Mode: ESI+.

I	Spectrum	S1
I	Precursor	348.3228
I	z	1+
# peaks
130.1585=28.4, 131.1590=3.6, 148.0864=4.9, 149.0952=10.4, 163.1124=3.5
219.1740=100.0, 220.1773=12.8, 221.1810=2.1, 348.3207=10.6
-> Ion formula C23H42NO+; adduct and structure open. Likely class: Benzene and substituted derivatives. Observed at 330 s.

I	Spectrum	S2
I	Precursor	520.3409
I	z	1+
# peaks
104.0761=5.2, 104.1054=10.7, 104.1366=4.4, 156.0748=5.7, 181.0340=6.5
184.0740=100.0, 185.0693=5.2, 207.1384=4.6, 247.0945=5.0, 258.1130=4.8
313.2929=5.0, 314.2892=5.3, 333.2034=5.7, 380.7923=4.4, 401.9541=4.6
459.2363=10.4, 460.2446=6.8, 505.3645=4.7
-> Lipid: LPC 18:2 (C26H50NO7P, [M+H]+). The chain is known only by its carbons and double bonds. Observed at 352 s.

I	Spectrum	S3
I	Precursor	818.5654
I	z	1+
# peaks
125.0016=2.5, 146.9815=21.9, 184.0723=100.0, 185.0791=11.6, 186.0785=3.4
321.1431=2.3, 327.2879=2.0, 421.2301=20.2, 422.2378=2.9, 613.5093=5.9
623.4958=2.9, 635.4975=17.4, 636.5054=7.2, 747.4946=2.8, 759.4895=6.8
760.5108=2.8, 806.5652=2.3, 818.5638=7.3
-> Ion formula C45H82NNaO8P+; adduct and structure open. Likely class: Glycerophospholipids. Observed at 504 s.

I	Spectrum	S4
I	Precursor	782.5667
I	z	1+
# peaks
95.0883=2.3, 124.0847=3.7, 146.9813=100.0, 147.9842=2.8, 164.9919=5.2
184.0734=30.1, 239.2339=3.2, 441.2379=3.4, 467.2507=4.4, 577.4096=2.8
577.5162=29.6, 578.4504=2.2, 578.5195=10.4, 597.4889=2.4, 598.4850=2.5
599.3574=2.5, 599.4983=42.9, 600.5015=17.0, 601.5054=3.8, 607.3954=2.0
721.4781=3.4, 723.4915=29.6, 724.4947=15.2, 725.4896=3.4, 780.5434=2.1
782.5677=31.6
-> C42H82NNaO8P+; most likely C42H82NO8P as [M+Na]+. No structure assigned. Likely class: Glycerophospholipids. Observed at 594 s.

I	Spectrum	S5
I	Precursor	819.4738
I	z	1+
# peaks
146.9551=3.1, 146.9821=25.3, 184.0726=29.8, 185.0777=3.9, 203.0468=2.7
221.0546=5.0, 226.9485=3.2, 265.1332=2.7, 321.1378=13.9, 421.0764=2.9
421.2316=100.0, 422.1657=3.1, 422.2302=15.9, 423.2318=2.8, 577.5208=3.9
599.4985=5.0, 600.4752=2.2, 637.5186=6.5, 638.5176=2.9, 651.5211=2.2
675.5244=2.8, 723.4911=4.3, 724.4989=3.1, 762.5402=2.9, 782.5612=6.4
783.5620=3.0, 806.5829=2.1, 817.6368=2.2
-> Ion formula C36H78NaO14P2+; adduct and structure open. Observed at 551 s.

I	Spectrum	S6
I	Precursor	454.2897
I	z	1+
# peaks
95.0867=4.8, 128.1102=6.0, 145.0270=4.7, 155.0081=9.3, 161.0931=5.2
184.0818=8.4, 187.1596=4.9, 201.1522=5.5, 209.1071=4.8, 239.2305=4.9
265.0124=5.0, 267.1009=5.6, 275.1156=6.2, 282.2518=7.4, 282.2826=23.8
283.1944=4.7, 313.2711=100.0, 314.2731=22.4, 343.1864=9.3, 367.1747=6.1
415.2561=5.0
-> LPE 16:0, C21H44NO7P, [M+H]+; lysophosphatidylethanolamine by its class-specific fragments. Observed at 353 s.

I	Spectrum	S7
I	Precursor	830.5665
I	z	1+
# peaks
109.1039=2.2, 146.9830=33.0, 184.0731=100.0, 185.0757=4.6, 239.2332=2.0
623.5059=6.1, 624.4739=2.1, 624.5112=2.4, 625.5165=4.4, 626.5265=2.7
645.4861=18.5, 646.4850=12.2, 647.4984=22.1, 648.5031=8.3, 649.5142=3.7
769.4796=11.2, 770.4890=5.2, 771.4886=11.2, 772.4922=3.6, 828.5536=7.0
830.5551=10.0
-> Ion formula C46H82NNaO8P+; adduct and structure open. Likely class: Glycerophospholipids. Observed at 458 s.

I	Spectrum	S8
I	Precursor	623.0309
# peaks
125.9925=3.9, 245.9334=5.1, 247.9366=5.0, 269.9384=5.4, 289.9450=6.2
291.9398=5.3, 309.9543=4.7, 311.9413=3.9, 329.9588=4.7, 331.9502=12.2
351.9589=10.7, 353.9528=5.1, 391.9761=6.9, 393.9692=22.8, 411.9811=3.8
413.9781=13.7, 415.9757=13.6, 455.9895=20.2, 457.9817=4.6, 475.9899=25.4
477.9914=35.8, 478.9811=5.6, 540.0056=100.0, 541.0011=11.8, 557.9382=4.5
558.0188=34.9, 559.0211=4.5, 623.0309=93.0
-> Unknown. Observed at 396 s.

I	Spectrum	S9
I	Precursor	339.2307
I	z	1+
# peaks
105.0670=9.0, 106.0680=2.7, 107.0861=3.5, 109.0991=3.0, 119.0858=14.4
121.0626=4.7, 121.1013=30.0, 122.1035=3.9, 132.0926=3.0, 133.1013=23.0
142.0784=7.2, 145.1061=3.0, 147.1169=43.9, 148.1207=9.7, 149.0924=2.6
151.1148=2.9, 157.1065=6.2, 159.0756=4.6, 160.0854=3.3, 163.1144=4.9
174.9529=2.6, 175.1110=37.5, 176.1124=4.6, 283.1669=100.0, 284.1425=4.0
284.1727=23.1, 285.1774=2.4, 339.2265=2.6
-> Fragments: 283.1669 C19H23O2+, 147.1169 C11H15+. Ion formula C23H31O2+; adduct and structure open. Observed at 417 s.

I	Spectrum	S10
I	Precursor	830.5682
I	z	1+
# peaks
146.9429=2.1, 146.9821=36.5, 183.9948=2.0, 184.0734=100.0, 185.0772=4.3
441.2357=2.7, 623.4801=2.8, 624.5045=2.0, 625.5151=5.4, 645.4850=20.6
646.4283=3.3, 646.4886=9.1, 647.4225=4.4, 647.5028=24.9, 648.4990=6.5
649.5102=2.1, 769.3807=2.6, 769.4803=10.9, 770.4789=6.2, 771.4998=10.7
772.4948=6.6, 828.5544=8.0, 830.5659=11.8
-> Ion formula C46H82NNaO8P+; adduct and structure open. Likely class: Glycerophospholipids. Observed at 421 s.

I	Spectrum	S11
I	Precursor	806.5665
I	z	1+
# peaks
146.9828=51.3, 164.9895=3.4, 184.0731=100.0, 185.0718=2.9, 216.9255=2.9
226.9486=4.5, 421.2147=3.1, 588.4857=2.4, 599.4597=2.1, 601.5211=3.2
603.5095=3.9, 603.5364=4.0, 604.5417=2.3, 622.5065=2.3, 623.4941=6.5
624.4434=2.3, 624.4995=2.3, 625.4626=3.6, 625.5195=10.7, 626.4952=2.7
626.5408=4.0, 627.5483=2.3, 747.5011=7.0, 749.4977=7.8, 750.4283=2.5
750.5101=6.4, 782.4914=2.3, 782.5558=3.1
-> Main product ions: 750.5101 C42H73NO8P+, 603.5364 C39H71O4+. C46H81NO8P+; most likely C46H80NO8P as [M+H]+. No structure assigned. Likely class: Glycerophospholipids. Observed at 598 s.

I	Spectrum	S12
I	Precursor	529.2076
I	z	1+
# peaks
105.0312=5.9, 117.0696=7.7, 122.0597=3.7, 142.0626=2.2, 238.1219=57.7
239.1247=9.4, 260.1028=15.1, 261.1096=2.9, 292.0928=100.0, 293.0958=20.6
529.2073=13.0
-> Formula C32H30N2O4, ion [M+Na]+. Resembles Asperphenamate (c1cccc(C(=O)NC(COC(=O)C(Cc2ccccc2)NC(=O)c2ccccc2)Cc2ccccc2)c1) but not peak for peak; possibly an isomer. Observed at 359 s.

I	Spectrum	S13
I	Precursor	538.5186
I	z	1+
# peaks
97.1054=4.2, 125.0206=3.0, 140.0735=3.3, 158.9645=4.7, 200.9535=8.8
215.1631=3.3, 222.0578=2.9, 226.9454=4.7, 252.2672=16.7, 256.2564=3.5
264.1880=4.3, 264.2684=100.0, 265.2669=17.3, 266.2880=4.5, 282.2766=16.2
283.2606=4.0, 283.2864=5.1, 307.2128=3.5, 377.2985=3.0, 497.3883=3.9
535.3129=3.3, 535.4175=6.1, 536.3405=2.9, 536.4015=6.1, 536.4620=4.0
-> Lipid: Cer 18:1;O2/16:0 (C34H67NO3, [M+H]+). Observed at 566 s.

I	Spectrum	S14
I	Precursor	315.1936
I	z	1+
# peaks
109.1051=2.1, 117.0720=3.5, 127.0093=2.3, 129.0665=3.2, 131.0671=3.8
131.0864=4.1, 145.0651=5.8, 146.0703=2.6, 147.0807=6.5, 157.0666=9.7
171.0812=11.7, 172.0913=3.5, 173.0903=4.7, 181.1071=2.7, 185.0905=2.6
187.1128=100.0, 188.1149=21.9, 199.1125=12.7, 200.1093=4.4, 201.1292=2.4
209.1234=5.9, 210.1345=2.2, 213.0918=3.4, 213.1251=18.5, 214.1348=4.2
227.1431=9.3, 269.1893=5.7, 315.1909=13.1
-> Fragments: 213.1251 C15H17O+, 199.1125 C14H15O+, 187.1128 C13H15O+, 171.0812 C12H11O+. Formula C20H26O3, ion [M+H]+. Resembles 1,4a-dimethyl-9-oxo-7-propan-2-yl-3,4,10,10a-tetrahydro-2H-phenanthrene-1-carboxylic acid (CC(C)c1ccc2c(c1)C(=O)CC1C(C)(C(=O)O)CCCC21C) but not peak for peak; possibly an isomer. Observed at 351 s.

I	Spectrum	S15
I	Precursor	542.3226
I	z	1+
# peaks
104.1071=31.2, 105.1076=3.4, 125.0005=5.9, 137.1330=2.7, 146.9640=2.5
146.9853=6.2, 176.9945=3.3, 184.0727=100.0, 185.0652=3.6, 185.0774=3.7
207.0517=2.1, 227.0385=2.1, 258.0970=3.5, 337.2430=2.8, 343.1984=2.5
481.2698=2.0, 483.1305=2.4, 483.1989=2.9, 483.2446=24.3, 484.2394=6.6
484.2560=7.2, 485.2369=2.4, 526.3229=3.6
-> Ion formula C26H50NNaO7P+; adduct and structure open. Likely class: Glycerophospholipids. Observed at 347 s.

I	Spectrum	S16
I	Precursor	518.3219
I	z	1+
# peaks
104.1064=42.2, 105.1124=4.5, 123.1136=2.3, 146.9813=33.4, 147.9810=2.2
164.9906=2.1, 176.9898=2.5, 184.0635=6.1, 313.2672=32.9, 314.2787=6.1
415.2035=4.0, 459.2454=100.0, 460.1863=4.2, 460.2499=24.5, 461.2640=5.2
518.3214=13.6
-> Lipid LPC 16:0 (C24H50NO7P, [M+Na]+); chains and positions are not fixed. Observed at 355 s.

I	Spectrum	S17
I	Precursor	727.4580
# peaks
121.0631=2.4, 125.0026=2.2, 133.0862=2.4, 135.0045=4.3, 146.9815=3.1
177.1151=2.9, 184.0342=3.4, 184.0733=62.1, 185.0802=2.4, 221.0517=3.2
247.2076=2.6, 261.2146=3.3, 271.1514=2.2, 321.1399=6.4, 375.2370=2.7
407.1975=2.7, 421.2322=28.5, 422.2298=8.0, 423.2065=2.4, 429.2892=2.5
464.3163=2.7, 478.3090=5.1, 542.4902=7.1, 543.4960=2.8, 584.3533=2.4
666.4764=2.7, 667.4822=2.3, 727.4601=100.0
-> Unassigned. Observed at 391 s.

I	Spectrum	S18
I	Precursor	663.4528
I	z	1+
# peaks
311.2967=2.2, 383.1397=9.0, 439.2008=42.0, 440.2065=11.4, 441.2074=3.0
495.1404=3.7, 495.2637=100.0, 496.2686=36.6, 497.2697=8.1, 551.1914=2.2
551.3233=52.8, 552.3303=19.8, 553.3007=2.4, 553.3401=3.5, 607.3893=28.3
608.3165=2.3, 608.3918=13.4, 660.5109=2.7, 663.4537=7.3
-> Neutral formula C42H63O4P ([M+H]+); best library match Tris(2,4-di-tert-butylphenyl)phosphate, SMILES CC(C)(C)c1cc(C(C)(C)C)ccc1OP(=O)(Oc1ccc(C(C)(C)C)cc1C(C)(C)C)Oc1ccc(C(C)(C)C)cc1C(C)(C)C. Observed at 593 s.

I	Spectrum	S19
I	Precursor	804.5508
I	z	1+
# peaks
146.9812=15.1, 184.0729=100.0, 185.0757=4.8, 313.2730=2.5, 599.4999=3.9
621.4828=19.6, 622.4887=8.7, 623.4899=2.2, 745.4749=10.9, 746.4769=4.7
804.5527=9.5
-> Lipid PC 38:7 (C46H78NO8P, [M+H]+); chains and positions are not fixed. Observed at 417 s.

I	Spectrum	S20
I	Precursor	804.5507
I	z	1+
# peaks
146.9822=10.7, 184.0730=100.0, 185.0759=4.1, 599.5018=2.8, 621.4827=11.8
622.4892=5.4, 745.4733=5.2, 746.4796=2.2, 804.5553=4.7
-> Lipid PC 38:7 (C46H78NO8P, [M+H]+); chains and positions are not fixed. Observed at 396 s.

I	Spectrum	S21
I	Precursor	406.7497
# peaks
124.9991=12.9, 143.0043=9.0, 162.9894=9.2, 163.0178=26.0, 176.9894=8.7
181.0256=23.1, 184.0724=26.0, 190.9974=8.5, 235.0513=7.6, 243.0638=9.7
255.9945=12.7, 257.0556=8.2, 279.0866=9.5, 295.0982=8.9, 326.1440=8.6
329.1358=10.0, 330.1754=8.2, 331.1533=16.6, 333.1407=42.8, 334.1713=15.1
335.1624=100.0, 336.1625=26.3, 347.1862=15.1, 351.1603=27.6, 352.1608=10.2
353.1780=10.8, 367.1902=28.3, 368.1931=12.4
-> No annotation. Observed at 447 s.

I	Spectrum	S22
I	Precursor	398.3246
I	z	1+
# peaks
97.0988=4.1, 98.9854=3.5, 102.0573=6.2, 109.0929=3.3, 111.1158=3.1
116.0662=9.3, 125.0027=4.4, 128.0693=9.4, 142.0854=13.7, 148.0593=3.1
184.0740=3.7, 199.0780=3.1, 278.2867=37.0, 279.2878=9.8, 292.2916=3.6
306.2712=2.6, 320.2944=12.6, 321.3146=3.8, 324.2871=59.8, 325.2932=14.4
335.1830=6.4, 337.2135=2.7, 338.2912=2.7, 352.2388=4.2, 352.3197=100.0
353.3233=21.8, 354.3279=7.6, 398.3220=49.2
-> Ion formula C23H44NO4+; adduct and structure open. Observed at 379 s.

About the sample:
Source given for the study: animalia
Instrument: maXis
Preparation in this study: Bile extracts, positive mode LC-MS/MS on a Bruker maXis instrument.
Material: bile
Method: positive mode LC-MS/MS, maXis
Data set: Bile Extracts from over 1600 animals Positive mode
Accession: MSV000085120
